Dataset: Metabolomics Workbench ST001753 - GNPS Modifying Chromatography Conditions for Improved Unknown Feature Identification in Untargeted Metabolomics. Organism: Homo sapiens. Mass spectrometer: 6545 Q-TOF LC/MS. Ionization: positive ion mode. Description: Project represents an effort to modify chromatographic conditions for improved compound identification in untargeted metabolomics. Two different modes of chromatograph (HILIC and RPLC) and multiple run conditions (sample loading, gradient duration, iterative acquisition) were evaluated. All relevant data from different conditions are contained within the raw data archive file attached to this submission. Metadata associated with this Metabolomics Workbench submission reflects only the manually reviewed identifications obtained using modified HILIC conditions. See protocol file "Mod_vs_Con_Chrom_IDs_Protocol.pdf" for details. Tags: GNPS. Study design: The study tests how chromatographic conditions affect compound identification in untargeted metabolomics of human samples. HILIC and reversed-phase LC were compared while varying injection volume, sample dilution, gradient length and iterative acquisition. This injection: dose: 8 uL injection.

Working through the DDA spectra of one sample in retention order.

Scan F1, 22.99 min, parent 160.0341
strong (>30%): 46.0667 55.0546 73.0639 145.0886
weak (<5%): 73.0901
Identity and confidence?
No annotation.

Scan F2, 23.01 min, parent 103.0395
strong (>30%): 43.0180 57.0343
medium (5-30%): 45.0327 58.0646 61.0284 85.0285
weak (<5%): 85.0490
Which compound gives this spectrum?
Ion formula C4H7O3+; adduct and structure open. (p = 1.00).
Fragment ions: 43.0180 C2H3O+ (C2H4O2 lost) | 45.0327 C2H5O+ (C2H2O2 lost) | 57.0343 C3H5O+ (CH2O2 lost) | 61.0284 C2H5O2+ (C2H2O lost) | 85.0285 C4H5O2+ (H2O lost)

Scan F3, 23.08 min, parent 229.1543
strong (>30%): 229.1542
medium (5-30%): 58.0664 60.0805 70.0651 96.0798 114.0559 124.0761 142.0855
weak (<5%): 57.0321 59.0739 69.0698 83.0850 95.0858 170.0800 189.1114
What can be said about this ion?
Ion formula C11H21N2O3+; adduct and structure open. Class: Carboxylic acids and derivatives. (p = 0.99).
Fragment ions: 60.0805 C3H10N+ | 69.0698 C5H9+ | 70.0651 C4H8N+ | 95.0858 C7H11+ | 96.0798 C6H10N+ | 114.0559 C5H8NO2+ | 124.0761 C7H10NO+ | 142.0855 C7H12NO2+ (C4H9NO lost) | 170.0800 C8H12NO3+ (C3H9N lost) | 229.1542 C11H21N2O3+ (precursor)
Ranked candidates for C11H20N2O3 [M]+: Tmap, CC(C(=O)N1CCCC1C(=O)[O-])[N+](C)(C)C 30% | something else 70%

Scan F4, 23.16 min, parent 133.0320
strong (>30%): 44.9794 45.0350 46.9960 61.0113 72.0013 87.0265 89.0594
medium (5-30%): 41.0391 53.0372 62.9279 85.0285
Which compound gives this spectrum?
Likely formula C5H8O2S ([M+H]+, ion C5H9O2S+). (p = 0.91).
Fragment ions: 41.0391 C3H5+ (C2H4O2S lost) | 44.9794 CHS+ (C4H8O2 lost) | 46.9960 CH3S+ (C4H6O2 lost) | 61.0113 C2H5S+ (C3H4O2 lost) | 85.0285 C4H5O2+ (CH4S lost) | 87.0265 C4H7S+ (CH2O2 lost) | 89.0594 C4H9O2+ (CS lost)
Ranked candidates for C5H8O2S [M+H]+: 3-methylsulfanyloxolan-2-one, CSC1CCOC1=O 23% | something else 77%

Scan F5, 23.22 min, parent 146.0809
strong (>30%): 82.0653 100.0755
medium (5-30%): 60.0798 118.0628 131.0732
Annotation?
Likely formula C6H11NO3 ([M+H]+, ion C6H12NO3+). (p = 0.96).
Fragment ions: 60.0798 C3H10N+ (C3H2O3 lost) | 82.0653 C5H8N+ (CH2O2 + H2O lost) | 100.0755 C5H10NO+ (CH2O2 lost)
Ranked candidates for C6H11NO3 [M+H]+: CN1CC(O)CC1C(=O)O 23% | O=C(O)C1CCC(O)CN1 9% | something else 68%

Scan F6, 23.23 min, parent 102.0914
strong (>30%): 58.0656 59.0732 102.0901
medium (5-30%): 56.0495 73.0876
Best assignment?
Ion formula C5H12NO+; adduct and structure open. May be an in-source fragment. (p = 1.00).
Fragment ions: 56.0495 C3H6N+ (C2H6O lost) | 58.0656 C3H8N+ (C2H4O lost) | 102.0901 C5H12NO+ (precursor)

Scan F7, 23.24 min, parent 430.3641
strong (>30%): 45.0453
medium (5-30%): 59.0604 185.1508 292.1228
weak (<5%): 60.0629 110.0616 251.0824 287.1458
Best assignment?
Unassigned.

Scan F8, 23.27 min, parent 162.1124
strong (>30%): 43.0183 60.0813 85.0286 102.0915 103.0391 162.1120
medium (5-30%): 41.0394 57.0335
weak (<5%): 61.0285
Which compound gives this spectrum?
Ion formula C7H16NO3+; adduct and structure open. Class: Organonitrogen compounds. (p = 1.00).
Fragment ions: 41.0394 C3H5+ | 43.0183 C2H3O+ | 57.0335 C3H5O+ | 60.0813 C3H10N+ | 85.0286 C4H5O2+ (C3H11NO lost) | 102.0915 C5H12NO+ (C2H4O2 lost) | 103.0391 C4H7O3+ (C3H9N lost) | 162.1120 C7H16NO3+ (precursor)

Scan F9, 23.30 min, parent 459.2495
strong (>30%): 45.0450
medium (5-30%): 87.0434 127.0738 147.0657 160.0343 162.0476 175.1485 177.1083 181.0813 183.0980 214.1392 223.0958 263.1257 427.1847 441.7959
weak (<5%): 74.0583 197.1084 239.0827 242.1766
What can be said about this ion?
Not annotated.

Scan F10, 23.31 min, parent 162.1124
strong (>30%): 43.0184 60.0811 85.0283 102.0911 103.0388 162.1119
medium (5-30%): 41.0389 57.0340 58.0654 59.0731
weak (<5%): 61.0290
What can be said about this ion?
Ion formula C7H16NO3+; adduct and structure open. (p = 1.00).
Fragment ions: 41.0389 C3H5+ | 43.0184 C2H3O+ | 57.0340 C3H5O+ | 58.0654 C3H8N+ | 60.0811 C3H10N+ | 85.0283 C4H5O2+ (C3H11NO lost) | 102.0911 C5H12NO+ (C2H4O2 lost) | 103.0388 C4H7O3+ (C3H9N lost) | 162.1119 C7H16NO3+ (precursor)

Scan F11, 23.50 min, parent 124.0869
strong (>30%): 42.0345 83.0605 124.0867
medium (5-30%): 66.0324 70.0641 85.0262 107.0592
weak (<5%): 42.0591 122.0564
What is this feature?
Ion formula C6H10N3+; adduct and structure open. (p = 1.00).
Fragment ions: 42.0345 C2H4N+ (C4H6N2 lost) | 70.0641 C4H8N+ (C2H2N2 lost) | 83.0605 C4H7N2+ (C2H3N lost) | 107.0592 C6H7N2+ (NH3 lost) | 124.0867 C6H10N3+ (precursor)

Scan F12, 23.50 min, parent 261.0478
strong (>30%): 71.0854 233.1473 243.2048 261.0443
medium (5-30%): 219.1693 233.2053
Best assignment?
Not annotated.

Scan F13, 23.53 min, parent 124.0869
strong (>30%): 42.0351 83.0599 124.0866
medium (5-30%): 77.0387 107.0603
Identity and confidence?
Ion formula C6H10N3+; adduct and structure open. (p = 1.00).
Fragment ions: 83.0599 C4H7N2+ (C2H3N lost) | 107.0603 C6H7N2+ (NH3 lost) | 124.0866 C6H10N3+ (precursor)

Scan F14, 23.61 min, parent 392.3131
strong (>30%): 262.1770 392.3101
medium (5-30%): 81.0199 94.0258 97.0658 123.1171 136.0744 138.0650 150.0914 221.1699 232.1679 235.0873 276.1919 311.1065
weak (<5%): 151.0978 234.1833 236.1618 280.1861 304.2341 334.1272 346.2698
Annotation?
No annotation.

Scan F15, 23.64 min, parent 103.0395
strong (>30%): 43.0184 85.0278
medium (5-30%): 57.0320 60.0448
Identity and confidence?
Ion formula C4H7O3+; adduct and structure open. (p = 0.92).
Fragment ions: 43.0184 C2H3O+ (C2H4O2 lost) | 85.0278 C4H5O2+ (H2O lost)

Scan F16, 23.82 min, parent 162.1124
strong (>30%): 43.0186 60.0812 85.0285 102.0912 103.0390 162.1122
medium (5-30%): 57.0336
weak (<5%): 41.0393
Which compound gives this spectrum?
Ion formula C7H16NO3+; adduct and structure open. (p = 1.00).
Fragment ions: 41.0393 C3H5+ | 43.0186 C2H3O+ | 57.0336 C3H5O+ | 60.0812 C3H10N+ | 85.0285 C4H5O2+ (C3H11NO lost) | 102.0912 C5H12NO+ (C2H4O2 lost) | 103.0390 C4H7O3+ (C3H9N lost) | 162.1122 C7H16NO3+ (precursor)

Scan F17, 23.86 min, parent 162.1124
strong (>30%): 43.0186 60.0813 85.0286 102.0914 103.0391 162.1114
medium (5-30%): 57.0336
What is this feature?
Ion formula C7H16NO3+; adduct and structure open. (p = 1.00).
Fragment ions: 43.0186 C2H3O+ | 57.0336 C3H5O+ | 60.0813 C3H10N+ | 85.0286 C4H5O2+ (C3H11NO lost) | 102.0914 C5H12NO+ (C2H4O2 lost) | 103.0391 C4H7O3+ (C3H9N lost) | 162.1114 C7H16NO3+ (precursor)

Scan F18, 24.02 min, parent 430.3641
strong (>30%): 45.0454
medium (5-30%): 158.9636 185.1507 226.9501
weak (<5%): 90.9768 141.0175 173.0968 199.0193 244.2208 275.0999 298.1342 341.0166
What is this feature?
No annotation.

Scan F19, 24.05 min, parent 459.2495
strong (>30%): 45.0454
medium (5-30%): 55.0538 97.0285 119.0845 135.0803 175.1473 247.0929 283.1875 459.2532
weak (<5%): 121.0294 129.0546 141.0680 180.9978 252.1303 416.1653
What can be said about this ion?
Unassigned.

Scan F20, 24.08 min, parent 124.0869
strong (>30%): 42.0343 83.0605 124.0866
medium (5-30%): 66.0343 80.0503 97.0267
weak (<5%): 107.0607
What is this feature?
Ion formula C6H10N3+; adduct and structure open. (p = 0.98).
Fragment ions: 42.0343 C2H4N+ (C4H6N2 lost) | 66.0343 C4H4N+ (C2H6N2 lost) | 80.0503 C5H6N+ (CH4N2 lost) | 83.0605 C4H7N2+ (C2H3N lost) | 107.0607 C6H7N2+ (NH3 lost) | 124.0866 C6H10N3+ (precursor)

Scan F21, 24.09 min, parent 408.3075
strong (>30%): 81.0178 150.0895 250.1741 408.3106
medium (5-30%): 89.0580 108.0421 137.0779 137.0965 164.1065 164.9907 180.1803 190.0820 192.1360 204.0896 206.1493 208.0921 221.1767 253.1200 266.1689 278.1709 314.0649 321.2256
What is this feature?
No confident match or formula.

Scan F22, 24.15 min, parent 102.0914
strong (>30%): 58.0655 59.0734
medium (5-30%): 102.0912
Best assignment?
Ion formula C5H12NO+; adduct and structure open. (p = 0.97).
Fragment ions: 58.0655 C3H8N+ (C2H4O lost) | 102.0912 C5H12NO+ (precursor)

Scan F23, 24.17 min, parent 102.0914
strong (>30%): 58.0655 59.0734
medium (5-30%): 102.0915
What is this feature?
Ion formula C5H12NO+; adduct and structure open. (p = 1.00).
Fragment ions: 58.0655 C3H8N+ (C2H4O lost) | 102.0915 C5H12NO+ (precursor)
Ranked candidates for C5H12NO [M]+: Glycine betaine aldehyde, C[N+](C)(C)CC=O 14% | 1,1,2-trimethylaziridin-1-ium-2-ol, CC1(O)C[N+]1(C)C 5% | something else 81%

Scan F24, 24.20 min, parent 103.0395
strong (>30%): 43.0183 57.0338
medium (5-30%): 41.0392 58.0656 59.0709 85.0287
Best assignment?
Ion formula C4H7O3+; adduct and structure open. (p = 1.00).
Fragment ions: 41.0392 C3H5+ (CH2O3 lost) | 43.0183 C2H3O+ (C2H4O2 lost) | 57.0338 C3H5O+ (CH2O2 lost) | 85.0287 C4H5O2+ (H2O lost)

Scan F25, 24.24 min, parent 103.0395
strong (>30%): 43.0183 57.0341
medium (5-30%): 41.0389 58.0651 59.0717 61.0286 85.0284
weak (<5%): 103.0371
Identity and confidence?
Ion formula C4H7O3+; adduct and structure open. (p = 1.00).
Fragment ions: 41.0389 C3H5+ (CH2O3 lost) | 43.0183 C2H3O+ (C2H4O2 lost) | 57.0341 C3H5O+ (CH2O2 lost) | 61.0286 C2H5O2+ (C2H2O lost) | 85.0284 C4H5O2+ (H2O lost)
